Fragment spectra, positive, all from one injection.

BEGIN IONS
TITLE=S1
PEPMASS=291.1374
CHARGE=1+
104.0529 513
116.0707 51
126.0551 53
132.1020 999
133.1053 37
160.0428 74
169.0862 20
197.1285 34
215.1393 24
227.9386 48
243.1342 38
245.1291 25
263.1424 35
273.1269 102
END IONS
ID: Likely formula C12H22N2O4S ([M+H]+, ion C12H23N2O4S+). Class: Carboxylic acids and derivatives. Elutes at 3.1 min.
Possible structures for C12H22N2O4S [M+H]+ (probability): 18% CSCCC(NC=O)C(=O)NC(CC(C)C)C(=O)O; 6% CCC(C)C(NC(=O)C(CCSC)NC=O)C(=O)O (in silico); 76% something else

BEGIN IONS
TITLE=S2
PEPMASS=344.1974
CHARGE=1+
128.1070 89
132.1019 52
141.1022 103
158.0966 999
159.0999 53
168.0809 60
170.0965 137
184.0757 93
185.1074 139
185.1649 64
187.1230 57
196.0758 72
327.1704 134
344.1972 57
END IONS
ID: Likely formula C19H25N3O3 ([M+H]+, ion C19H26N3O3+). Class: Carboxylic acids and derivatives. Elutes at 3.2 min.
Possible structures for C19H25N3O3 [M+H]+ (probability): 11% CCC(C)C(NC(=O)C1Cc2c([nH]c3ccccc23)C(C)N1)C(=O)O (in silico); 3% CC(C)CC(NC(=O)C1Cc2c([nH]c3ccccc23)C(C)N1)C(=O)O (in silico); 86% something else

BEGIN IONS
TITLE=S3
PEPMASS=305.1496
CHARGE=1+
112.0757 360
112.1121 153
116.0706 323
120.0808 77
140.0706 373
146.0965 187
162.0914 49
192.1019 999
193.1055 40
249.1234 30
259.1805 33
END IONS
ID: Likely formula C16H20N2O4 ([M+H]+, ion C16H21N2O4+). Class: Carboxylic acids and derivatives. Elutes at 3.2 min.
Possible structures for C16H20N2O4 [M+H]+ (probability): 28% CC(=O)N1CCCC1C(=O)NC(Cc1ccccc1)C(=O)O; 6% CC(=O)NC(Cc1ccccc1)C(=O)N1CCCC1C(=O)O; 66% something else

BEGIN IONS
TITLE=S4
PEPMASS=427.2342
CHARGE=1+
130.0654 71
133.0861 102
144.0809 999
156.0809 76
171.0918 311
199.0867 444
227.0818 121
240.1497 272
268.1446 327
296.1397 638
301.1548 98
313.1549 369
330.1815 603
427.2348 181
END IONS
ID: Main product ions: 330.1815 C18H24N3O3+, 296.1397 C17H18N3O2+, 199.0867 C12H11N2O+, 144.0809 C10H10N+. Likely formula C23H30N4O4 ([M+H]+, ion C23H31N4O4+). Elutes at 3.5 min.

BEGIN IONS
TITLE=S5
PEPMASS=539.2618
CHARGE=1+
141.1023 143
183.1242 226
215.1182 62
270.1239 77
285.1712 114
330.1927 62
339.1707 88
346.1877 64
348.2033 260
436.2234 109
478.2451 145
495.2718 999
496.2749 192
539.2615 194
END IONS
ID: Likely formula C27H34N6O6 ([M+H]+, ion C27H35N6O6+). Elutes at 3.5 min.

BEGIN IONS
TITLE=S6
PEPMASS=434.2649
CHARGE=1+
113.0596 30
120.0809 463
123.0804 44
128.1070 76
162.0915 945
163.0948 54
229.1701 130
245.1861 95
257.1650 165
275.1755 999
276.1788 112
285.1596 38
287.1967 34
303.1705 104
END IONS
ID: Main product ions: 303.1705 C17H23N2O3+, 275.1755 C16H23N2O2+, 257.1650 C16H21N2O+, 229.1701 C15H21N2+, 162.0915 C10H12NO+, 120.0809 C8H10N+. Likely formula C23H35N3O5 ([M+H]+, ion C23H36N3O5+). Elutes at 5.1 min.

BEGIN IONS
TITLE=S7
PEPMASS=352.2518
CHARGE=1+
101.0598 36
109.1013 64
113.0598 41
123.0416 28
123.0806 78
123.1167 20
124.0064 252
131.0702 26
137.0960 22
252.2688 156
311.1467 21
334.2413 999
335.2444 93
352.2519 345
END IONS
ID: Fragments: 334.2413 C17H36NO3S+, 252.2688 C17H34N+, 124.0064 C2H6NO3S+. Likely formula C17H37NO4S ([M+H]+, ion C17H38NO4S+). Elutes at 6.9 min.
Possible structures for C17H37NO4S [M+H]+ (probability): 10% Capnine, CC(C)CCCCCCCCCCCC(O)C(N)CS(=O)(=O)O; 3% CCCCCCCCCCCCCCC(O)C(N)CS(=O)(=O)O (in silico); 87% something else

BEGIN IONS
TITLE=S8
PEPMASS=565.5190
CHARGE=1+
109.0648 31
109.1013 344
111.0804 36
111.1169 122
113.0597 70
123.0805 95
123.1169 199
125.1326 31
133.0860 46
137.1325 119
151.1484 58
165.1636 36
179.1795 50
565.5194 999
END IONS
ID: Formula only (level 4): ion C36H69O4+; adduct uncertain. Elutes at 8.1 min.

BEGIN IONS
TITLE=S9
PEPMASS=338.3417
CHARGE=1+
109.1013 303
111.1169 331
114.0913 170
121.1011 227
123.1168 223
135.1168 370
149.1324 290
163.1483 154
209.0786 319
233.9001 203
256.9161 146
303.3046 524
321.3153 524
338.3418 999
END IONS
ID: The precursor loses H3N (ammonia) to 321.3153. Level 3: C22H43NO | [M+H]+ | FA 22:1 amide or isomer. Double-bond position and branching are not determined. Elutes at 8.3 min.

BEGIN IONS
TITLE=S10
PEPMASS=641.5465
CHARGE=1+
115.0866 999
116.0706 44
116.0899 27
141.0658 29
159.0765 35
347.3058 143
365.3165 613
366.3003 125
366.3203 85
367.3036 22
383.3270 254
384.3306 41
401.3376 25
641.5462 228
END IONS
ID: Likely formula C37H72N2O6 ([M+H]+, ion C37H73N2O6+). Elutes at 8.3 min.
Possible structures for C37H72N2O6 [M+H]+ (probability): 12% CC(C)CCCCCCCCCCCC(CC(=O)NC(CCCN)C(=O)O)OC(=O)CC(O)CCCCCCCCCC(C)C (in silico); 4% CC(C)CCCCCCCCCCCC(O)CC(=O)NC(CCCN)C(=O)OC(CCCCCCCCCC(C)C)CC(=O)O (in silico); 84% something else

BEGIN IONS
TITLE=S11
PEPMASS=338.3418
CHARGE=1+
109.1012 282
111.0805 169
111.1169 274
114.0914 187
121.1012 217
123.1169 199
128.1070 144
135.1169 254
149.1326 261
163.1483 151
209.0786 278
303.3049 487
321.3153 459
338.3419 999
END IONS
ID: The precursor loses H3N (ammonia) to 321.3153. Tentative: FA 22:1 amide (C22H43NO, [M+H]+). Elutes at 8.4 min.

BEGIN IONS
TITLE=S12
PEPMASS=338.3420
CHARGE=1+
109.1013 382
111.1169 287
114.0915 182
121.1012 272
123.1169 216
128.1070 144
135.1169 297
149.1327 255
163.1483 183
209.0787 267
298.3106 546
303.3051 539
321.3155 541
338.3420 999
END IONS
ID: The ion is C22H44NO+. Elutes at 8.5 min.

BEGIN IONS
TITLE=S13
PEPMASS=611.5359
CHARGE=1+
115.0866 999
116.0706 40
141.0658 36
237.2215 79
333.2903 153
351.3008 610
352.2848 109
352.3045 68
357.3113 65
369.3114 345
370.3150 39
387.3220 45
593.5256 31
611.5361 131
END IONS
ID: Main product ions: 369.3114 C21H41N2O3+, 351.3008 C21H39N2O2+, 115.0866 C5H11N2O+. Likely formula C36H70N2O5 ([M+H]+, ion C36H71N2O5+). Elutes at 8.5 min.
Possible structures for C36H70N2O5 [M+H]+ (probability): 8% CCCCCCCCCCCCCC(CC(=O)NC(CCCN)C(=O)O)OC(=O)CCCCCCCCCCCC(C)C (in silico); 3% CCCCCCCCCCCCCCC(=O)OC(CCCCCCCCCCCCC)CC(=O)NC(CCCN)C(=O)O (in silico); 3% CC(C)CCCCCCCCCCCC(=O)OC(CCCCCCCCCCC(C)C)CC(=O)NC(CCCN)C(=O)O (in silico); 86% something else

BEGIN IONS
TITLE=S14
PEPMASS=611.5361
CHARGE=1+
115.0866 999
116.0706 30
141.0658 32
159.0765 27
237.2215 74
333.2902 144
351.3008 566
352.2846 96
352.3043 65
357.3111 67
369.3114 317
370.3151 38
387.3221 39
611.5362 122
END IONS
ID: Peaks explained: 369.3114 C21H41N2O3+, 351.3008 C21H39N2O2+, 115.0866 C5H11N2O+. Likely formula C36H70N2O5 ([M+H]+, ion C36H71N2O5+). Elutes at 8.6 min.
Possible structures for C36H70N2O5 [M+H]+ (probability): 8% CCCCCCCCCCCCCC(CC(=O)NC(CCCN)C(=O)O)OC(=O)CCCCCCCCCCCC(C)C (in silico); 3% CCCCCCCCCCCCCCC(=O)OC(CCCCCCCCCCCCC)CC(=O)NC(CCCN)C(=O)O (in silico); 3% CC(C)CCCCCCCCCCCC(=O)OC(CCCCCCCCCCC(C)C)CC(=O)NC(CCCN)C(=O)O (in silico); 86% something else

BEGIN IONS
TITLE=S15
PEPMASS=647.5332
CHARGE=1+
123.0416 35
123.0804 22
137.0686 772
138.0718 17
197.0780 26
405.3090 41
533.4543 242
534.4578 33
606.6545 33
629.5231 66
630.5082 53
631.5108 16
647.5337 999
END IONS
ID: Likely formula C37H72N2O5 ([M+Na]+, ion C37H72N2NaO5+). Elutes at 8.6 min.
Possible structures for C37H72N2O5 [M+Na]+ (probability): 30% Ornithine-containing lipid, CC(C)CCCCCCCCCCCC(=O)OC(CCCCCCCCCCCC(C)C)CC(=O)NC(CCCN)C(=O)O; 4% NAOrn 15:0/17:0, CCCCCCCCCCCCCCC(=O)OC(CCCCCCCC)CCCCCCCC(=O)NC(CCCN)C(=O)O; 66% something else

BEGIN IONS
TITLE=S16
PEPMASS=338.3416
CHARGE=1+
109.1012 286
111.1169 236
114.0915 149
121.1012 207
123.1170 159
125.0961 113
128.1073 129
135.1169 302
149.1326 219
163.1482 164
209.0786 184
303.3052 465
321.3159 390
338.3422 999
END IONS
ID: Tentative: FA 22:1 amide (C22H43NO, [M+H]+). Elutes at 8.6 min.

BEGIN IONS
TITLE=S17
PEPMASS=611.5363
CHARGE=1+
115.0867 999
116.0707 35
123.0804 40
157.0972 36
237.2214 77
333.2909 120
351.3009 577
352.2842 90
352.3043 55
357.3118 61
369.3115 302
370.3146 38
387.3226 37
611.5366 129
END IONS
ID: Main product ions: 351.3009 C21H39N2O2+, 115.0867 C5H11N2O+. Likely formula C36H70N2O5 ([M+H]+, ion C36H71N2O5+). Elutes at 8.7 min.
Possible structures for C36H70N2O5 [M+H]+ (probability): 8% CCCCCCCCCCCCCC(CC(=O)NC(CCCN)C(=O)O)OC(=O)CCCCCCCCCCCC(C)C (in silico); 3% CCCCCCCCCCCCCCC(=O)OC(CCCCCCCCCCCCC)CC(=O)NC(CCCN)C(=O)O (in silico); 3% CC(C)CCCCCCCCCCCC(=O)OC(CCCCCCCCCCC(C)C)CC(=O)NC(CCCN)C(=O)O (in silico); 86% something else

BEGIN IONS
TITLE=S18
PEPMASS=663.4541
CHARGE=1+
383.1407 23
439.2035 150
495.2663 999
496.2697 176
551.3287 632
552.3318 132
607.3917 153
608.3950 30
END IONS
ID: Losses: C4H8 (butene) to 607.3917. Putatively Tris(2,4-di-tert-butylphenyl)phosphate (C42H63O4P, [M+H]+): CC(C)(C)c1cc(C(C)(C)C)ccc1OP(=O)(Oc1ccc(C(C)(C)C)cc1C(C)(C)C)Oc1ccc(C(C)(C)C)cc1C(C)(C)C. Elutes at 8.7 min.

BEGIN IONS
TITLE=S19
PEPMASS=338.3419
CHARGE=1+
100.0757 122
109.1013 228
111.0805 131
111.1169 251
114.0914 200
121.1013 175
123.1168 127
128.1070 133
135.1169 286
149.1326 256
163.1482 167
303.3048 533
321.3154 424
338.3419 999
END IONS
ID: [M+H]+ of FA 22:1 amide, C22H43NO; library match, given at the level the spectrum supports. Elutes at 9.0 min.

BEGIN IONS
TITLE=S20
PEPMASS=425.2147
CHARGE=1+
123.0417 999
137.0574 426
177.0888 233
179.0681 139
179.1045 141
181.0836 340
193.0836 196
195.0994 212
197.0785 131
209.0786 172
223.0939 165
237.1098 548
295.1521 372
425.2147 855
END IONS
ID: Fragment formulas: 295.1521 C14H24NaO5+, 237.1098 C11H18NaO4+, 181.0836 C8H14NaO3+, 177.0888 C9H14NaO2+, 137.0574 C6H10NaO2+, 123.0417 C5H8NaO2+. Likely formula C20H34O8 ([M+Na]+, ion C20H34NaO8+). Elutes at 9.7 min.

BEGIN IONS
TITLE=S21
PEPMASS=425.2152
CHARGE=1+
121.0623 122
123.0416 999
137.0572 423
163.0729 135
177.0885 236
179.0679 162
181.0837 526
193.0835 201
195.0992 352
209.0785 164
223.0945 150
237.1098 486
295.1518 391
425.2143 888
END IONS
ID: Likely formula C20H34O8 ([M+Na]+, ion C20H34NaO8+). Elutes at 9.8 min.

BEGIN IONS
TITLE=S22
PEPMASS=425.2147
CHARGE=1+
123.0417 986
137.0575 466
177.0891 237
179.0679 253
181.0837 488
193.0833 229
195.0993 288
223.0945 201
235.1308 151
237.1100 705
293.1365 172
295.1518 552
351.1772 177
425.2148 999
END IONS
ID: Likely formula C20H34O8 ([M+Na]+, ion C20H34NaO8+). Elutes at 10.1 min.

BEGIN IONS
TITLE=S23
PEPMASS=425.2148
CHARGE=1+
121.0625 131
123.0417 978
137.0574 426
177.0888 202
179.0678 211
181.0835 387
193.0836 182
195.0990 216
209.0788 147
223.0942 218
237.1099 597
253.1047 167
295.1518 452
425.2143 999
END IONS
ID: Likely formula C20H34O8 ([M+Na]+, ion C20H34NaO8+). Elutes at 10.2 min.

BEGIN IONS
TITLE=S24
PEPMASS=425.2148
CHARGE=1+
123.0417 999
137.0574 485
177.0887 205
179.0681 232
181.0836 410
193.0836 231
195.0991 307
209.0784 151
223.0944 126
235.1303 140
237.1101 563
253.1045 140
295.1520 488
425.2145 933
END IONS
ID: Likely formula C20H34O8 ([M+Na]+, ion C20H34NaO8+). Elutes at 10.3 min.

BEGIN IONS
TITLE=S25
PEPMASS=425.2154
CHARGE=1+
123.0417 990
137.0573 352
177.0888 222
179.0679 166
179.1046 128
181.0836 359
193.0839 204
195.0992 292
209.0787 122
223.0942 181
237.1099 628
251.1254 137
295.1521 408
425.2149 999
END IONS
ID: Likely formula C20H34O8 ([M+Na]+, ion C20H34NaO8+). Elutes at 10.4 min.

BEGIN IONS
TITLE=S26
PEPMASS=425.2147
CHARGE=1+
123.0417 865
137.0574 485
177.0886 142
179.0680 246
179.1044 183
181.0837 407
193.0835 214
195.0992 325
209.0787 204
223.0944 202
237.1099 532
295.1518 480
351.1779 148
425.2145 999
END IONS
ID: Likely formula C20H34O8 ([M+Na]+, ion C20H34NaO8+). Elutes at 10.5 min.

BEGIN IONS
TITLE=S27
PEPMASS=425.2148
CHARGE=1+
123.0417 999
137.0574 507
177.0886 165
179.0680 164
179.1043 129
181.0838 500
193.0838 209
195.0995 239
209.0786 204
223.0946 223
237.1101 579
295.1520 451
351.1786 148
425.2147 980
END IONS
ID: Likely formula C20H34O8 ([M+Na]+, ion C20H34NaO8+). Elutes at 10.6 min.

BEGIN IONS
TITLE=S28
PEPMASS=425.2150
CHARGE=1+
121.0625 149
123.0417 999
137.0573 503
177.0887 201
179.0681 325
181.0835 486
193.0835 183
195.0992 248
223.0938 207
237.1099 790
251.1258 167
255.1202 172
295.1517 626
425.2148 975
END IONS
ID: Main product ions: 295.1517 C14H24NaO5+, 237.1099 C11H18NaO4+, 137.0573 C6H10NaO2+, 123.0417 C5H8NaO2+. Likely formula C20H34O8 ([M+Na]+, ion C20H34NaO8+). Elutes at 10.7 min.

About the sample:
Organism: Flavobacterium sp. GV063
Instrument: Q Exactive
Sample metadata: medium: R2A; method: C18 reverse phase, positive mode, Q Exactive; extract: methanol-water (1:1); material: culture supernatant; strain: Flavobacterium sp. GV063
Study: Populus trees 153 microbial isolates
Repository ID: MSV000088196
